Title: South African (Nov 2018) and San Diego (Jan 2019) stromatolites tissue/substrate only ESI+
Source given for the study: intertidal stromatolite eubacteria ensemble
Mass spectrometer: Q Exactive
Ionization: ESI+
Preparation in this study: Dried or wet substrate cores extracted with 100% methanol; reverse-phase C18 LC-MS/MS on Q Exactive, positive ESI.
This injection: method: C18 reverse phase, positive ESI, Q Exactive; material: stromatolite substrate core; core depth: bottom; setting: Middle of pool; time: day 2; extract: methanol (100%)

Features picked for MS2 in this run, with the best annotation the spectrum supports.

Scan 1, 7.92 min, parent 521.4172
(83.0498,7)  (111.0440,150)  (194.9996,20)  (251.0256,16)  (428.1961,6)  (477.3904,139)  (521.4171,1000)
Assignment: No confident match or formula.

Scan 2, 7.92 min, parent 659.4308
(78.8820,50)  (81.0703,93)(C6H9+)  (95.0857,67)(C7H11+)  (105.0699,114)(C8H9+)  (109.1012,1000)(C8H13+)  (119.0853,136)(C9H11+)  (121.1008,72)(C9H13+)  (133.1011,107)(C10H13+)  (135.0802,136)(C9H11O+)  (143.0854,73)(C11H11+)  (145.1014,122)(C11H13+)  (147.0805,140)(C10H11O+)  (149.0963,125)(C10H13O+)  (157.1013,140)(C12H13+)  (159.0810,97)(C11H11O+)  (161.0966,115)(C11H13O+)  (171.1165,67)(C13H15+)  (173.1319,69)(C13H17+)  (195.1153,73)  (199.1476,50)(C15H19+)  (235.1468,52)  (251.1785,76)(C19H23+)
Assignment: C42H58O6, [M+H]+: Fucoxanthin or an isomer (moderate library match). CC(=O)OC1CC(C)(C)C(=C=CC(C)=CC=CC(C)=CC=CC=C(C)C=CC=C(C)C(=O)CC23OC2(C)CC(O)CC3(C)C)C(C)(O)C1. Belongs to Lipids and lipid-like molecules > Prenol lipids.

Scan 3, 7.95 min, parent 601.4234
(93.0698,170)(C7H9+)  (95.0855,169)(C7H11+)  (105.0699,133)(C8H9+)  (107.0855,135)(C8H11+)  (109.1010,201)(C8H13+)  (119.0853,249)(C9H11+)  (121.1012,198)(C9H13+)  (133.1010,155)(C10H13+)  (135.1167,84)(C10H15+)  (145.1008,253)(C11H13+)  (147.0802,135)(C10H11O+)  (151.0753,86)(C9H11O2+)  (157.1014,184)(C12H13+)  (159.1170,184)(C12H15+)  (165.0908,549)(C10H13O2+)  (169.1010,88)(C13H13+)  (171.1170,109)(C13H15+)  (181.1225,105)(C11H17O2+)  (203.1429,213)(C14H19O+)  (221.1533,1000)(C14H21O2+)  (491.3510,142)(C33H47O3+)  (601.4201,140)(precursor)
Assignment: Ion formula C40H57O4+; adduct and structure open. Class: Prenol lipids.

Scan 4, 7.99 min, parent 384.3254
(79.0545,21)  (81.0700,88)(C6H9+)  (83.0857,65)(C6H11+)  (95.0853,113)(C7H11+)  (97.1012,61)(C7H13+)  (105.0698,1000)(C8H9+)  (109.1011,70)(C8H13+)  (120.0807,32)  (122.0963,658)(C8H12N+)  (147.1164,25)  (148.0757,62)(C9H10NO+)  (148.0883,20)  (234.2426,22)  (338.3427,61)  (381.8991,22)  (384.3260,356)(precursor)
Assignment: C26H42NO+; most likely C26H41NO as [M+H]+. No structure assigned. Class: Fatty Acyls.

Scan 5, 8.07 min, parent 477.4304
(79.0544,93)(C6H7+)  (81.0336,353)(C5H5O+)  (81.0700,280)(C6H9+)  (83.0857,83)(C6H11+)  (91.0542,113)(C7H7+)  (93.0698,106)(C7H9+)  (95.0492,100)(C6H7O+)  (95.0855,337)(C7H11+)  (97.1013,117)(C7H13+)  (105.0698,93)(C8H9+)  (107.0857,67)(C8H11+)  (109.1011,152)(C8H13+)  (119.0856,140)(C9H11+)  (121.1011,134)(C9H13+)  (123.0806,75)(C8H11O+)  (133.1010,142)(C10H13+)  (135.1168,94)(C10H15+)  (137.0962,107)(C9H13O+)  (399.3615,241)(C28H47O+)  (415.3944,138)(C29H51O+)  (417.3727,1000)(C28H49O2+)  (433.4032,109)(C29H53O2+)
Assignment: C31H57O3+; most likely C31H56O3 as [M+H]+. No structure assigned.

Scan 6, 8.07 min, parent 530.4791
(81.0337,177)(C5H5O+)  (81.0700,117)(C6H9+)  (83.0859,58)(C6H11+)  (93.0699,44)(C7H9+)  (95.0493,47)(C6H7O+)  (95.0856,135)(C7H11+)  (97.1012,41)(C7H13+)  (109.1013,69)(C8H13+)  (119.0857,76)(C9H11+)  (121.1011,75)(C9H13+)  (123.0807,38)  (131.0857,39)  (133.1012,58)(C10H13+)  (135.1169,56)(C10H15+)  (137.0961,45)(C9H13O+)  (147.1168,38)  (389.3775,49)  (399.3625,158)(C28H47O+)  (415.3923,121)(C29H51O+)  (417.3729,1000)(C28H49O2+)  (433.4051,100)(C29H53O2+)  (459.4196,181)(C31H55O2+)
Assignment: C31H64NO5+; most likely C31H60O5 as [M+NH4]+. No structure assigned.

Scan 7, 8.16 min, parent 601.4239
(81.0699,67)(C6H9+)  (93.0700,135)(C7H9+)  (95.0856,105)(C7H11+)  (105.0699,119)(C8H9+)  (107.0853,96)(C8H11+)  (109.1011,91)(C8H13+)  (119.0853,151)(C9H11+)  (121.1010,136)(C9H13+)  (123.0799,109)(C8H11O+)  (133.1014,110)(C10H13+)  (145.1010,190)(C11H13+)  (147.0805,138)(C10H11O+)  (151.0753,102)(C9H11O2+)  (157.1013,131)(C12H13+)  (159.1164,123)(C12H15+)  (165.0909,577)(C10H13O2+)  (169.1014,84)(C13H13+)  (171.1163,94)(C13H15+)  (203.1435,197)(C14H19O+)  (221.1536,1000)(C14H21O2+)  (299.2026,61)  (601.4191,74)(precursor)
Assignment: Ion formula C40H57O4+; adduct and structure open. Class: Prenol lipids.

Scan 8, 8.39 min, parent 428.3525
(81.0702,84)(C6H9+)  (83.0857,150)(C6H11+)  (93.0697,89)(C7H9+)  (95.0857,102)(C7H11+)  (105.0700,682)(C8H9+)  (109.1012,95)(C8H13+)  (111.0441,1000)(C6H7O2+)  (121.1011,128)(C9H13+)  (122.0963,620)(C8H12N+)  (135.1166,97)(C10H15+)  (145.1013,92)(C11H13+)  (149.1324,85)(C11H17+)  (163.1114,87)(C11H15O+)  (167.1072,193)(C10H15O2+)  (177.1635,95)(C13H21+)  (181.1223,153)(C11H17O2+)  (195.1378,98)(C12H19O2+)  (209.1536,146)(C13H21O2+)  (223.1688,130)(C14H23O2+)  (237.1848,153)(C15H25O2+)  (410.3418,181)(C28H44NO+)  (428.3522,847)(precursor)
Assignment: C28H46NO2+; most likely C28H45NO2 as [M+H]+. No structure assigned.

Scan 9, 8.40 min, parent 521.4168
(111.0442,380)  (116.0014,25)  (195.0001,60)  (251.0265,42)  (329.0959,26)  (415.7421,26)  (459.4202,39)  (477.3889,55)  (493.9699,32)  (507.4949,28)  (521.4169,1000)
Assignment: Unknown.

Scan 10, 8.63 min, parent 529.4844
(75.0442,82)(C3H7O2+)  (79.0542,73)(C6H7+)  (81.0701,697)(C6H9+)  (83.0858,280)(C6H11+)  (93.0699,177)(C7H9+)  (95.0855,1000)(C7H11+)  (97.1011,306)(C7H13+)  (105.0701,73)(C8H9+)  (107.0859,122)(C8H11+)  (109.1012,546)(C8H13+)  (111.1169,148)(C8H15+)  (121.1010,248)(C9H13+)  (123.1168,216)(C9H15+)  (135.1167,270)(C10H15+)  (137.1324,100)(C10H17+)  (149.1327,77)(C11H17+)  (209.2112,78)  (401.3774,215)  (417.4094,106)(C29H53O+)  (419.3874,109)  (443.4234,152)(C31H55O+)  (461.4360,97)(C31H57O2+)
Assignment: C32H65O5+; most likely C32H64O5 as [M+H]+. No structure assigned.

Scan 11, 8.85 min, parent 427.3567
(81.0701,141)(C6H9+)  (91.0542,23)  (93.0696,33)  (95.0490,46)(C6H7O+)  (95.0853,108)(C7H11+)  (105.0701,23)  (107.0854,238)(C8H11+)  (109.0649,273)(C7H9O+)  (109.1012,664)(C8H13+)  (113.0960,75)(C7H13O+)  (121.1011,44)(C9H13+)  (123.0802,54)(C8H11O+)  (123.1167,372)(C9H15+)  (133.1011,91)(C10H13+)  (135.1165,47)(C10H15+)  (147.1168,32)  (149.1327,29)  (151.1117,1000)(C10H15O+)  (161.1325,22)  (173.1327,21)
Assignment: Ion formula C29H47O2+; adduct and structure open. Class: Prenol lipids.

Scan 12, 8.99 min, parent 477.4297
(79.0543,101)(C6H7+)  (81.0336,407)(C5H5O+)  (81.0700,278)(C6H9+)  (83.0856,112)(C6H11+)  (91.0542,135)(C7H7+)  (93.0698,126)(C7H9+)  (95.0490,129)(C6H7O+)  (95.0854,360)(C7H11+)  (97.1011,103)(C7H13+)  (105.0698,105)(C8H9+)  (107.0854,103)(C8H11+)  (109.1011,184)(C8H13+)  (119.0854,157)(C9H11+)  (121.1011,159)(C9H13+)  (123.0803,86)(C8H11O+)  (133.1010,157)(C10H13+)  (135.1167,95)(C10H15+)  (137.0960,113)(C9H13O+)  (399.3618,233)(C28H47O+)  (415.3932,149)(C29H51O+)  (417.3723,1000)(C28H49O2+)  (433.4038,96)(C29H53O2+)
Assignment: C31H57O3+; most likely C31H56O3 as [M+H]+. No structure assigned.

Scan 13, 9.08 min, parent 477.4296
(79.0543,92)(C6H7+)  (81.0336,359)(C5H5O+)  (81.0700,263)(C6H9+)  (83.0856,103)(C6H11+)  (91.0542,125)(C7H7+)  (93.0699,117)(C7H9+)  (95.0491,108)(C6H7O+)  (95.0855,327)(C7H11+)  (97.1011,91)(C7H13+)  (105.0698,85)(C8H9+)  (107.0854,88)(C8H11+)  (109.1011,162)(C8H13+)  (119.0854,139)(C9H11+)  (121.1011,145)(C9H13+)  (123.0803,83)(C8H11O+)  (133.1010,131)(C10H13+)  (135.1166,87)(C10H15+)  (137.0960,113)(C9H13O+)  (399.3618,221)(C28H47O+)  (415.3930,146)(C29H51O+)  (417.3723,1000)(C28H49O2+)  (433.4037,92)(C29H53O2+)
Assignment: C31H57O3+; most likely C31H56O3 as [M+H]+. No structure assigned.

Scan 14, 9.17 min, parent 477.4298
(79.0543,81)(C6H7+)  (81.0336,373)(C5H5O+)  (81.0700,277)(C6H9+)  (83.0856,108)(C6H11+)  (91.0542,125)(C7H7+)  (93.0699,95)(C7H9+)  (95.0491,116)(C6H7O+)  (95.0855,317)(C7H11+)  (97.1012,85)(C7H13+)  (105.0698,103)(C8H9+)  (107.0855,83)(C8H11+)  (109.1011,165)(C8H13+)  (119.0855,137)(C9H11+)  (121.1011,134)(C9H13+)  (123.1166,80)(C9H15+)  (133.1011,141)(C10H13+)  (135.1166,78)(C10H15+)  (137.0959,112)(C9H13O+)  (399.3618,221)(C28H47O+)  (415.3932,132)(C29H51O+)  (417.3724,1000)(C28H49O2+)  (433.4039,80)(C29H53O2+)
Assignment: C31H57O3+; most likely C31H56O3 as [M+H]+. No structure assigned.

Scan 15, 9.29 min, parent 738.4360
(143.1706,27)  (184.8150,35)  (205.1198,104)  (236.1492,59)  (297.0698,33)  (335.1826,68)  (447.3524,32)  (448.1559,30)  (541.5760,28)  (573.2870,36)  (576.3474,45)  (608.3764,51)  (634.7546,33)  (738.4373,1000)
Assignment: No confident match or formula.

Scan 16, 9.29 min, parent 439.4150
(79.0544,85)(C6H7+)  (81.0700,891)(C6H9+)  (83.0855,366)(C6H11+)  (85.0648,68)(C5H9O+)  (85.1010,73)(C6H13+)  (93.0698,197)(C7H9+)  (95.0855,1000)(C7H11+)  (97.1011,489)(C7H13+)  (107.0854,117)(C8H11+)  (109.1011,618)(C8H13+)  (111.1169,197)(C8H15+)  (121.1011,241)(C9H13+)  (123.1167,329)(C9H15+)  (135.1163,324)(C10H15+)  (137.1323,165)(C10H17+)  (149.1323,244)(C11H17+)  (151.1480,95)(C11H19+)  (161.1319,67)(C12H17+)  (163.1487,98)(C12H19+)  (385.3831,175)(C28H49+)  (403.3928,285)(C28H51O+)  (421.4056,106)
Assignment: Ion formula C28H55O3+; adduct and structure open.

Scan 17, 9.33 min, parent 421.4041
(81.0699,900)(C6H9+)  (83.0857,506)(C6H11+)  (90.0420,59)  (93.0698,140)(C7H9+)  (95.0855,1000)(C7H11+)  (97.1012,405)(C7H13+)  (107.0855,195)(C8H11+)  (109.1010,601)(C8H13+)  (111.1168,218)(C8H15+)  (121.1010,291)(C9H13+)  (121.1088,63)  (123.1167,293)(C9H15+)  (135.1166,272)(C10H15+)  (137.1324,193)(C10H17+)  (149.1321,199)(C11H17+)  (365.7929,67)  (385.3815,248)(C28H49+)  (403.3947,197)(C28H51O+)  (421.4049,77)(precursor)
Assignment: Ion formula C28H53O2+; adduct and structure open.

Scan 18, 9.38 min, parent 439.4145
(79.0544,102)(C6H7+)  (81.0700,928)(C6H9+)  (83.0856,449)(C6H11+)  (93.0699,163)(C7H9+)  (95.0855,1000)(C7H11+)  (97.1012,403)(C7H13+)  (105.0699,62)(C8H9+)  (107.0854,185)(C8H11+)  (109.1011,642)(C8H13+)  (111.1168,156)(C8H15+)  (121.1011,248)(C9H13+)  (123.1167,292)(C9H15+)  (135.1167,372)(C10H15+)  (137.1322,171)(C10H17+)  (147.1165,70)(C11H15+)  (149.1324,194)(C11H17+)  (151.1479,73)(C11H19+)  (163.1478,111)(C12H19+)  (359.3661,88)(C26H47+)  (385.3819,225)(C28H49+)  (403.3930,288)(C28H51O+)  (421.4020,84)
Assignment: Ion formula C28H55O3+; adduct and structure open.

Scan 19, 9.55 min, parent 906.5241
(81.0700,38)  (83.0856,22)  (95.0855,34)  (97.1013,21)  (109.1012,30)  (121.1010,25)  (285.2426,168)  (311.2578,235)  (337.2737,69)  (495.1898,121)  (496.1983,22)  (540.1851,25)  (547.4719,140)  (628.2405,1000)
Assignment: Unassigned.

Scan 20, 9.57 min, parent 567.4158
(81.0699,138)(C6H9+)  (93.0700,160)(C7H9+)  (95.0855,158)(C7H11+)  (105.0700,148)(C8H9+)  (107.0854,136)(C8H11+)  (119.0858,244)(C9H11+)  (121.1009,140)(C9H13+)  (133.0647,1000)(C9H9O+)  (133.1015,109)(C10H13+)  (139.1116,112)(C9H15O+)  (145.1013,225)(C11H13+)  (147.1167,104)(C11H15+)  (157.1014,167)(C12H13+)  (159.1165,141)(C12H15+)  (171.1166,173)(C13H15+)  (173.1322,109)(C13H17+)  (175.1481,140)(C13H19+)  (183.1169,102)(C14H15+)  (185.1331,124)(C14H17+)  (197.1322,107)(C15H17+)  (203.1431,421)(C14H19O+)  (209.1329,157)(C16H17+)
Assignment: C38H56NaO2+ fits the precursor and fragments; [M+Na]+ of C38H56O2. Structure not assigned.

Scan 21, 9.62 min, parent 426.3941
(76.0395,1000)(C2H6NO2+)  (81.0700,375)(C6H9+)  (83.0856,437)(C6H11+)  (85.0650,27)  (85.1012,69)(C6H13+)  (95.0855,633)(C7H11+)  (97.1012,326)(C7H13+)  (109.1012,529)(C8H13+)  (111.1167,198)(C8H15+)  (123.1168,239)(C9H15+)  (125.1324,78)(C9H17+)  (137.1326,76)(C10H17+)  (151.1480,65)(C11H19+)  (165.1639,38)  (193.1948,27)  (277.2901,24)  (283.0934,21)  (333.3518,133)(C24H45+)  (351.3625,171)(C24H47O+)  (369.3728,60)(C24H49O2+)
Assignment: C26H52NO3+; most likely C26H51NO3 as [M+H]+. No structure assigned.

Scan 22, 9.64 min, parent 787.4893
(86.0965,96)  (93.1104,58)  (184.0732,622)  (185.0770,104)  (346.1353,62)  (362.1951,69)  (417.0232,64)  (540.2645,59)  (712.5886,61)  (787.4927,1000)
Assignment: No confident match or formula.

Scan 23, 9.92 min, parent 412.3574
(105.0699,445)(C8H9+)  (123.9918,11)  (124.0756,48)(C7H10NO+)  (160.1769,10)  (188.1430,26)(C13H18N+)  (308.2938,114)(C20H38NO+)  (320.2943,39)(C21H38NO+)  (384.3640,30)  (412.3571,1000)(precursor)
Assignment: Ion formula C28H46NO+; adduct and structure open. Class: Benzene and substituted derivatives.

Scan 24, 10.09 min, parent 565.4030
(93.0699,33)  (95.0855,44)(C7H11+)  (105.0700,90)  (113.0960,50)(C7H13O+)  (119.0852,171)(C9H11+)  (133.0646,1000)(C9H9O+)  (133.1012,54)  (139.1119,63)(C9H15O+)  (143.0854,52)  (145.1013,78)(C11H13+)  (147.1166,53)  (157.1011,114)(C12H13+)  (159.1172,36)(C12H15+)  (173.1335,40)  (185.1325,98)(C14H17+)  (191.1437,54)(C13H19O+)  (197.1320,35)(C15H17+)  (203.1431,541)(C14H19O+)  (209.1316,35)(C16H17+)  (215.1426,61)(C15H19O+)  (330.8595,31)  (349.2527,36)
Assignment: Tentative: Canthaxanthin (Euglenanone) (C40H52O2, [M+H]+), CC(C=CC=C(C)C=CC1=C(C)C(=O)CCC1(C)C)=CC=CC=C(C)C=CC=C(C)C=CC1=C(C)C(=O)CCC1(C)C, or a close isomer. Belongs to Lipids and lipid-like molecules / Prenol lipids.

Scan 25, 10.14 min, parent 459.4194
(79.0545,234)(C6H7+)  (81.0336,247)(C5H5O+)  (81.0701,559)(C6H9+)  (83.0857,150)(C6H11+)  (91.0543,106)(C7H7+)  (93.0698,155)(C7H9+)  (95.0855,494)(C7H11+)  (97.0646,90)(C6H9O+)  (97.1015,67)(C7H13+)  (105.0697,206)(C8H9+)  (107.0854,195)(C8H11+)  (109.1011,319)(C8H13+)  (119.0857,149)(C9H11+)  (121.1011,222)(C9H13+)  (123.0803,141)(C8H11O+)  (123.1167,128)(C9H15+)  (133.1009,75)(C10H13+)  (135.1169,112)(C10H15+)  (149.1330,73)(C11H17+)  (417.3722,143)(C28H49O2+)  (441.4107,182)  (459.4196,1000)(precursor)
Assignment: Ion formula C31H55O2+; adduct and structure open.
